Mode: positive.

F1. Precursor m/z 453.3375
109.101 24 C8H13+
149.133 23 C11H17+
175.148 25 C13H19+
187.148 28 C14H19+
189.164 32 C14H21+
201.164 49 C15H21+
241.195 36 C18H25+
407.331 81 C29H43O+ (CH2O2 lost)
435.326 47
453.337 100 precursor
Annotation?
Ion formula C30H45O3+; adduct and structure open. Class: Prenol lipids. Confidence 1.00. It comes off at 374 s.
Structure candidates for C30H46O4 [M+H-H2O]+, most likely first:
- C=C(C)C1CCC2(C(=O)O)CCC3(C)C(CCC4C5(C)CCC(=O)C(C)(C)C5C(O)CC43C)C12: 10%
- Lantanolic acid, CC1(C)CCC2(C(=O)O)CCC3(C)C(=CCC4C56CCC(O)(OC5)C(C)(C)C6CCC43C)C2C1: 5%
- Zizyberanalic acid, C=C(C)C1CCC2(C(=O)O)CCC3(C)C(CCC4C5(C)C(C=O)C(O)C(C)(C)C5CCC43C)C12: 5%
- none of these: 80%

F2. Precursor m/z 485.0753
195.029 100 C9H7O5+
249.039 24
273.076 20
274.986 20 C9H7O8S+
285.076 10 C16H13O5+
297.076 26 C17H13O5+
315.087 27 C17H15O6+
339.085 13
369.098 21
395.043 61 C17H15O9S+ (C3H6O3 lost)
Identity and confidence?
Likely formula C20H20O12S ([M+H]+, ion C20H21O12S+). Class: Flavonoids. Confidence 0.93. It comes off at 305 s.

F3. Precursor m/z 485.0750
195.029 100 C9H7O5+
249.039 22 C12H9O6+
273.076 16
274.986 17 C9H7O8S+
285.076 10
297.076 22 C17H13O5+
315.086 22
339.087 12 C19H15O6+
369.097 21
395.043 55 C17H15O9S+ (C3H6O3 lost)
What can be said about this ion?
Likely formula C20H20O12S ([M+H]+, ion C20H21O12S+). Class: Flavonoids. Confidence 0.93. It comes off at 298 s.

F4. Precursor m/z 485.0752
195.029 100 C9H7O5+
249.040 23 C12H9O6+
273.075 15
274.985 14
285.077 9 C16H13O5+
297.076 18 C17H13O5+
315.086 23
339.086 12
369.097 22
395.043 57
What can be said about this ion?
Likely formula C20H20O12S ([M+H]+, ion C20H21O12S+). Class: Flavonoids. Confidence 0.93. It comes off at 302 s.

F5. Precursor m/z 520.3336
87.045 7 C4H7O2+
89.060 100 C4H9O2+ from *CCOCCO
106.116 3
133.086 86 C6H13O3+ from *CCOCCOCCO
167.055 4
177.113 25 C8H17O4+ from *CCOCCOCCOCCO
290.969 4
334.906 5
334.946 9
503.303 14
Identity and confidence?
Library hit: undecaethylene glycol; C22H46O12; [M+NH4]+; OCCOCCOCCOCCOCCOCCOCCOCCOCCOCCOCCO. It comes off at 246 s.

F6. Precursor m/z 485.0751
195.029 100 C9H7O5+
249.040 25 C12H9O6+
273.076 18 C15H13O5+
274.986 17
285.077 10 C16H13O5+
297.076 18
315.086 20
339.086 11
369.097 19
395.043 55
Annotation?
Likely formula C20H20O12S ([M+H]+, ion C20H21O12S+). Class: Flavonoids. Confidence 0.93. It comes off at 297 s.

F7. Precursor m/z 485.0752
195.029 100 C9H7O5+
249.040 24 C12H9O6+
273.076 15 C15H13O5+
274.986 14 C9H7O8S+
285.076 10 C16H13O5+
297.077 18 C17H13O5+
315.087 23 C17H15O6+
339.086 11
369.097 16
395.043 53
What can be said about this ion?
Likely formula C20H20O12S ([M+H]+, ion C20H21O12S+). Confidence 0.93. It comes off at 296 s.

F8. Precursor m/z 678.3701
71.050 12 C4H7O+
85.029 36 C4H5O2+
129.055 48 C6H9O3+
147.065 14 C6H11O4+
271.205 42
299.201 59 C20H27O2+
301.216 14 C20H29O2+
317.211 100 C20H29O3+
335.221 30
445.259 16
What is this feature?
Likely formula C32H52O14 ([M+NH4]+, ion C32H56NO14+). Class: Prenol lipids. Confidence 0.93. It comes off at 264 s.

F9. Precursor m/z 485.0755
195.029 100 C9H7O5+
249.040 22 C12H9O6+
273.075 16
274.986 21 C9H7O8S+
285.077 11 C16H13O5+
297.076 18 C17H13O5+
315.086 25
339.088 13 C19H15O6+
369.097 21
395.043 61
Which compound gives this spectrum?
Likely formula C20H20O12S ([M+H]+, ion C20H21O12S+). Class: Flavonoids. Confidence 0.93. It comes off at 303 s.

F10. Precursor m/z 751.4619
85.029 56 C4H5O2+
115.039 35 C5H7O3+
129.055 42 C6H9O3+
147.065 24 C6H11O4+
189.164 22 C14H21+
201.164 19 C15H21+
203.180 38 C15H23+
409.347 39
437.342 100
455.352 40
Annotation?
Neutral formula C41H66O12 ([M+H]+); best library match alpha-Hederin, SMILES CC1OC(OC2C(OC3CCC4(C)C(CCC5(C)C4CC=C4C6CC(C)(C)CCC6(C(=O)O)CCC45C)C3(C)CO)OCC(O)C2O)C(O)C(O)C1O. Regioisomers cannot be ruled out by MS2. (Lipids and lipid-like molecules > Prenol lipids). It comes off at 312 s.

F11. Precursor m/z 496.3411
86.097 5 C5H12N+
104.107 83 C5H14NO+
184.073 100 C5H15NO4P+
478.330 9 C24H49NO6P+ (H2O lost)
496.340 33 precursor
Annotation?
Ion formula C24H51NO7P+; adduct and structure open. Class: Glycerophospholipids. Confidence 1.00. It comes off at 374 s.

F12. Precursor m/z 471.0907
82.914 4
97.979 4
185.042 11 C6H10NaO5+
284.848 4
308.031 5 C15H9NaO6+•
309.038 25 C15H10NaO6+
334.908 7
334.947 8
427.971 4
471.091 100 precursor
Annotation?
Ion formula C21H20NaO11+; adduct and structure open. Confidence 0.94. It comes off at 291 s.
Structure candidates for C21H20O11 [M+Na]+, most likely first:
- kaempferol 3-O-glucofuranoside, O=c1c(OC2OC(C(O)CO)C(O)C2O)c(-c2ccc(O)cc2)oc2cc(O)cc(O)c12: 9%
- O=c1c(OC2OC(CO)C(O)C(O)C2O)c(-c2ccccc2O)oc2cc(O)cc(O)c12: 6%
- O=c1c(OC2OC(CO)C(O)C(O)C2O)c(-c2ccc(O)c(O)c2)oc2cc(O)ccc12: 3%
- none of these: 82%

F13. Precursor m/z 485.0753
195.029 100 C9H7O5+
249.039 24
273.075 17
274.986 17 C9H7O8S+
285.077 10 C16H13O5+
297.076 15 C17H13O5+
315.087 23 C17H15O6+
339.086 10
369.097 20
395.043 55
Annotation?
Likely formula C20H20O12S ([M+H]+, ion C20H21O12S+). Class: Flavonoids. Confidence 0.93. It comes off at 301 s.

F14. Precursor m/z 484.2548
166.801 3
177.054 3
181.087 3
193.086 21
209.081 23 C11H13O4+
211.097 100 C11H15O4+
334.891 6
334.931 8
Best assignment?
Likely formula C24H34O9 ([M+NH4]+, ion C24H38NO9+). Confidence 0.99. It comes off at 293 s.

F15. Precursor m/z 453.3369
95.086 14 C7H11+
109.102 19 C8H13+
119.086 14 C9H11+
175.148 11 C13H19+
189.164 23 C14H21+
201.164 36 C15H21+
203.180 31 C15H23+
215.179 23 C16H23+
407.332 21 C29H43O+ (CH2O2 lost)
453.336 100 precursor
Best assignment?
Ion formula C30H45O3+; adduct and structure open. Class: Prenol lipids. Confidence 1.00. It comes off at 334 s.

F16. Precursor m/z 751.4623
85.029 53 C4H5O2+
115.039 30 C5H7O3+
129.055 36 C6H9O3+
147.065 24 C6H11O4+
189.164 23 C14H21+
203.180 36 C15H23+
207.174 18 C14H23O+
409.347 33
437.341 100
455.353 33 C30H47O3+
What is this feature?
alpha-Hederin, C41H66O12, [M+H]+, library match (level 2). SMILES O(C1OC(C)C(O)C(O)C1O)C1C(OC2CCC3(C)C(CCC4(C)C3CC=C3C5CC(C)(C)CCC5(C(=O)O)CCC34C)C2(C)CO)OCC(O)C1O A positional isomer or stereoisomer could give the same spectrum. It comes off at 316 s.

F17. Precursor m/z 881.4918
85.029 36 C4H5O2+
97.029 23 C5H5O2+
115.039 40 C5H7O3+
129.055 34 C6H9O3+
147.065 21 C6H11O4+
149.045 23 C5H9O5+
279.108 42 C11H19O8+
407.332 33 C29H43O+
435.327 61 C30H43O2+
453.337 100 C30H45O3+
What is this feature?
Ion formula C46H73O16+; adduct and structure open. Confidence 0.92. It comes off at 374 s.

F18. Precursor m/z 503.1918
85.029 13 C4H5O2+
137.060 100 C8H9O2+
161.060 15 C10H9O2+
163.039 46 C9H7O3+
163.076 13 C10H11O2+
175.076 49 C11H11O2+
199.075 16 C13H11O2+
291.102 18 C19H15O3+
311.128 34 C19H19O4+
323.128 37 C20H19O4+
Annotation?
Ion formula C26H31O10+; adduct and structure open. Confidence 1.00. It comes off at 284 s.

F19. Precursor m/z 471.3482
177.164 13 C13H21+
189.164 16 C14H21+
203.143 18 C14H19O+
205.160 26 C14H21O+
221.154 21 C14H21O2+
249.149 19 C15H21O3+
335.050 13
425.342 100 C29H45O2+ (CH2O2 lost)
453.338 16 C30H45O3+ (H2O lost)
471.346 39 precursor
Best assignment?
Ion formula C30H47O4+; adduct and structure open. Class: Prenol lipids. Confidence 1.00. It comes off at 380 s.

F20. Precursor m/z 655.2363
163.039 5 C9H7O3+
205.047 55 C9H10NaO4+
232.071 10 C11H13NaO4+•
245.079 4 C12H14NaO4+
249.074 3 C11H14NaO5+
383.148 3 C20H24NaO6+
415.136 24
429.152 30
458.159 4
655.237 100 precursor
Best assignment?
Likely formula C32H40O13 ([M+Na]+, ion C32H40NaO13+). Confidence 0.95. It comes off at 307 s.
Structure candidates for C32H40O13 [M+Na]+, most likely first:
- COc1cc(C(O)C(CO)Oc2c(OC)cc(C(O)C(CO)Oc3c(OC)cc(C=CCO)cc3OC)cc2OC)ccc1O (in silico): 8%
- COc1cc(C(O)C(CO)Oc2c(OC)cc(C=CCO)cc2OC)ccc1OC(CO)C(O)c1cc(OC)c(O)c(OC)c1 (in silico): 3%
- none of these: 89%

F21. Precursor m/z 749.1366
153.019 9 C7H5O4+
257.044 50
273.039 9
286.047 35
287.055 100 C15H11O6+
301.034 23
303.051 9 C15H11O7+
313.034 51
569.073 10 C30H17O12+
587.083 65 C30H19O13+
Identity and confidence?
Likely formula C36H28O18 ([M+H]+, ion C36H29O18+). Class: Flavonoids. Confidence 0.90. It comes off at 347 s.

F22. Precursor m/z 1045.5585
85.029 38 C4H5O2+
115.039 29 C5H7O3+
129.054 33 C6H9O3+
133.050 25 C5H9O4+
147.065 28
149.045 22 C5H9O5+
279.108 43 C11H19O8+
409.347 39
437.342 100 C30H45O2+
455.351 38
Best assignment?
Likely formula C52H84O21 ([M+H]+, ion C52H85O21+). Class: Prenol lipids. Confidence 0.98. It comes off at 356 s.

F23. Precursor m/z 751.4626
85.029 48 C4H5O2+
115.039 34 C5H7O3+
129.055 34 C6H9O3+
189.164 23 C14H21+
203.180 36 C15H23+
207.174 23
391.336 22
409.346 40
437.342 100 C30H45O2+
455.352 41
What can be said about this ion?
Putatively alpha-Hederin (C41H66O12, [M+H]+): CC1OC(OC2C(OC3CCC4(C)C(CCC5(C)C4CC=C4C6CC(C)(C)CCC6(C(=O)O)CCC45C)C3(C)CO)OCC(O)C2O)C(O)C(O)C1O Isomers are not excluded. (Lipids and lipid-like molecules > Prenol lipids). It comes off at 321 s.

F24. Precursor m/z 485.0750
195.029 100 C9H7O5+
249.040 23 C12H9O6+
273.076 18 C15H13O5+
274.986 16
285.077 10 C16H13O5+
297.076 19 C17H13O5+
315.086 22
339.086 11
369.097 21
395.043 60
Best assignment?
Likely formula C20H20O12S ([M+H]+, ion C20H21O12S+). Class: Flavonoids. Confidence 0.93. It comes off at 297 s.

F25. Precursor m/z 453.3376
149.133 26 C11H17+
175.148 27 C13H19+
187.148 24 C14H19+
189.164 37 C14H21+
201.164 72 C15H21+
203.179 35 C15H23+
247.169 22
407.331 68
435.326 45 C30H43O2+ (H2O lost)
453.336 100 precursor
Which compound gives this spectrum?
Ion formula C30H45O3+; adduct and structure open. Class: Prenol lipids. Confidence 1.00. It comes off at 381 s.

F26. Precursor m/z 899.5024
85.029 49 C4H5O2+
97.029 24 C5H5O2+
115.040 36 C5H7O3+
129.055 26 C6H9O3+
133.050 22 C5H9O4+
147.065 25 C6H11O4+
149.045 28 C5H9O5+
279.107 42
453.337 100 C30H45O3+
471.347 47 C30H47O4+
What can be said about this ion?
Likely formula C46H74O17 ([M+H]+, ion C46H75O17+). Class: Prenol lipids. Confidence 0.96. It comes off at 352 s.

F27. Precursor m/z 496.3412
86.097 6 C5H12N+
104.107 79 C5H14NO+
184.074 100 C5H15NO4P+
313.276 4
335.038 3
335.074 7
413.179 2
478.327 9
496.340 34 precursor
Annotation?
[M+H]+ of LPC 16:0, C24H50NO7P (rule-based lipid annotation). It comes off at 380 s.

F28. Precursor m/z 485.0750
195.029 100 C9H7O5+
249.040 22 C12H9O6+
273.076 17
274.986 17 C9H7O8S+
285.077 11 C16H13O5+
297.076 16
315.087 21 C17H15O6+
339.087 13 C19H15O6+
369.097 21
395.043 58
What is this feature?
Likely formula C20H20O12S ([M+H]+, ion C20H21O12S+). Class: Flavonoids. Confidence 0.93. It comes off at 300 s.

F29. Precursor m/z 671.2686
84.919 4
189.052 5 C9H10NaO3+
195.831 4
233.079 20 C11H14NaO4+
234.086 9
247.093 8
429.152 7
443.168 27 C22H28NaO8+
444.178 22 C22H29NaO8+•
671.266 100 precursor
Best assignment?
Likely formula C33H44O13 ([M+Na]+, ion C33H44NaO13+). Confidence 0.96. It comes off at 340 s.

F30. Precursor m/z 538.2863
69.034 8 C4H5O+
87.045 9 C4H7O2+
97.029 10 C5H5O2+
115.039 31 C5H7O3+
133.050 28 C5H9O4+
135.117 32 C10H15+
149.132 22 C11H17+
177.127 31 C12H17O+
209.154 100 C13H21O2+
227.164 12 C13H23O3+
What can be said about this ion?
Likely formula C24H40O12 ([M+NH4]+, ion C24H44NO12+). Confidence 0.99. It comes off at 323 s.

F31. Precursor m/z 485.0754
195.029 100 C9H7O5+
249.039 22 C12H9O6+
273.076 17 C15H13O5+
274.986 15 C9H7O8S+
285.076 10 C16H13O5+
297.076 18
315.086 22
339.086 12
369.097 19
395.043 49
Best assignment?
Likely formula C20H20O12S ([M+H]+, ion C20H21O12S+). Class: Flavonoids. Confidence 0.93. It comes off at 303 s.

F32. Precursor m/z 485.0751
195.029 100 C9H7O5+
249.040 23 C12H9O6+
273.076 18
274.986 17
285.077 13 C16H13O5+
297.076 18
315.086 25 C17H15O6+
339.087 11 C19H15O6+
369.096 21
395.044 58 C17H15O9S+ (C3H6O3 lost)
What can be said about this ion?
Likely formula C20H20O12S ([M+H]+, ion C20H21O12S+). Class: Flavonoids. Confidence 0.93. It comes off at 295 s.

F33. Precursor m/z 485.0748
195.029 100 C9H7O5+
249.040 23 C12H9O6+
273.076 16
274.986 18 C9H7O8S+
285.076 11
297.076 15
315.086 23
339.087 12 C19H15O6+
369.097 19
395.044 56 C17H15O9S+ (C3H6O3 lost)
Best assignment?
Likely formula C20H20O12S ([M+H]+, ion C20H21O12S+). Class: Flavonoids. Confidence 0.93. It comes off at 300 s.

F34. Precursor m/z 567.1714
195.029 41 C9H7O5+
219.029 27 C11H7O5+
249.040 100 C12H9O6+
285.075 39
297.076 17
315.086 26
339.086 63
351.086 32
369.098 77 C20H17O7+
387.107 19
Annotation?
Likely formula C26H30O14 ([M+H]+, ion C26H31O14+). Class: Flavonoids. Confidence 0.91. It comes off at 247 s.

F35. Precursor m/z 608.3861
87.045 11 C4H7O2+
89.060 100 C4H9O2+ from *CCOCCO
131.071 4 C6H11O3+
133.086 75 C6H13O3+ from *CCOCCOCCO
177.112 25 C8H17O4+ from *CCOCCOCCOCCO
242.029 3
329.107 3
334.911 12
334.954 6
591.359 5 C26H55O14+ (NH3 lost)
Identity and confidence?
[M+NH4]+ of C26H54O14: HO-PEG13-OH, OCCOCCOCCOCCOCCOCCOCCOCCOCCOCCOCCOCCOCCO. Class: Organooxygen compounds. Confidence 0.96. It comes off at 257 s.
Structure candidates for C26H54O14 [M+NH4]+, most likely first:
- HO-PEG13-OH, OCCOCCOCCOCCOCCOCCOCCOCCOCCOCCOCCOCCOCCO: 96%
- none of these: 4%

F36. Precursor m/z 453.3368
95.086 15 C7H11+
109.102 22 C8H13+
119.086 17 C9H11+
177.164 18 C13H21+
189.164 30 C14H21+
201.164 45 C15H21+
203.180 36 C15H23+
215.179 25
407.332 24 C29H43O+ (CH2O2 lost)
453.336 100 precursor
What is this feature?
Ion formula C30H45O3+; adduct and structure open. Class: Prenol lipids. Confidence 1.00. It comes off at 333 s.

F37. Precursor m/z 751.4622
85.029 57 C4H5O2+
115.039 31 C5H7O3+
129.055 37 C6H9O3+
147.065 23 C6H11O4+
149.133 20 C11H17+
189.164 22 C14H21+
203.179 36 C15H23+
409.347 38 C29H45O+
437.342 100 C30H45O2+
455.353 42 C30H47O3+
What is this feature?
Neutral formula C41H66O12 ([M+H]+); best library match alpha-Hederin, SMILES CC1OC(OC2C(OC3CCC4(C)C(CCC5(C)C4CC=C4C6CC(C)(C)CCC6(C(=O)O)CCC45C)C3(C)CO)OCC(O)C2O)C(O)C(O)C1O. Regioisomers cannot be ruled out by MS2. (Lipids and lipid-like molecules > Prenol lipids). It comes off at 314 s.

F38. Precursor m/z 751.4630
85.029 59 C4H5O2+
115.039 32 C5H7O3+
129.055 39 C6H9O3+
147.066 24 C6H11O4+
177.164 26 C13H21+
203.180 24 C15H23+
279.108 16 C11H19O8+
409.347 23
437.342 100 C30H45O2+
455.352 37
What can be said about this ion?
alpha-Hederin, CC1OC(OC2C(OC3CCC4(C)C(CCC5(C)C4CC=C4C6CC(C)(C)CCC6(C(=O)O)CCC45C)C3(C)CO)OCC(O)C2O)C(O)C(O)C1O or a close isomer (C41H66O12, [M+H]+). Class: Prenol lipids. Confidence 0.99. It comes off at 351 s.
Structure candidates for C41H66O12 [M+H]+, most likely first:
- alpha-Hederin, CC1OC(OC2C(OC3CCC4(C)C(CCC5(C)C4CC=C4C6CC(C)(C)CCC6(C(=O)O)CCC45C)C3(C)CO)OCC(O)C2O)C(O)C(O)C1O: 22%
- Pulchinenoside A, C=C(C)C1CCC2(C(=O)O)CCC3(C)C(CCC4C5(C)CCC(OC6OCC(O)C(O)C6OC6OC(C)C(O)C(O)C6O)C(C)(CO)C5CCC43C)C12: 7%
- CC1OC(OC2COC(OC3CCC4(C)C(CCC5(C)C4CC=C4C6CC(C)(C)CCC6(C(=O)O)CCC45C)C3(C)CO)C(O)C2O)C(O)C(O)C1O: 4%
- none of these: 67%

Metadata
Organism or sample type: Anemone tomentosa
Mass spectrometer: Orbitrap Fusion
Study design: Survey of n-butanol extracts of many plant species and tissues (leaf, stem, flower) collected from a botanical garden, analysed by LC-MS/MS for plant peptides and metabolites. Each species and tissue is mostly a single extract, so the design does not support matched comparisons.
Sample metadata: material: flower; setting: botanical garden, adult live plants
Project: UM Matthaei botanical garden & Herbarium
